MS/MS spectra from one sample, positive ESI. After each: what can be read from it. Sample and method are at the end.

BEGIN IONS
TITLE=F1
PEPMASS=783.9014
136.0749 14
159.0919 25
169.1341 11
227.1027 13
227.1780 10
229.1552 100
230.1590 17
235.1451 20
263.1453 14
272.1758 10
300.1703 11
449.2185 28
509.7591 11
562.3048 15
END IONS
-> Unknown. tR 4.2 min.

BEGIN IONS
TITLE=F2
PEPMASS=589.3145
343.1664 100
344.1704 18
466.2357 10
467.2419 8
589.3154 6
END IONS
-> Not annotated. tR 4.1 min.

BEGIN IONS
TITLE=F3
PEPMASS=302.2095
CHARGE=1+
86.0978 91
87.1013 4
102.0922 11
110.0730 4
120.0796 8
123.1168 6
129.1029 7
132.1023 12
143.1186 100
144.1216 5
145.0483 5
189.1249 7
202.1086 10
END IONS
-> C14H28N3O4+; most likely C14H27N3O4 as [M+H]+. No structure assigned. Confidence 0.96. tR 3.0 min.
Candidates for C14H27N3O4 [M+H]+, with the chance of each: Gly-Ile-Ile, CCC(C)C(NC(=O)C(NC(=O)CN)C(C)CC)C(=O)O (0.17) | Gly-Leu-Ile, CCC(C)C(NC(=O)C(CC(C)C)NC(=O)CN)C(=O)O (0.05) | Gly-Ile-Leu, CCC(C)C(NC(=O)CN)C(=O)NC(CC(C)C)C(=O)O (0.04) | not listed (0.74)

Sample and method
Source: Mus musculus
Instrument: impact
Method: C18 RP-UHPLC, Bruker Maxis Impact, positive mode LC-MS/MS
Keywords: GNPS, Metabolomics, mus musculus
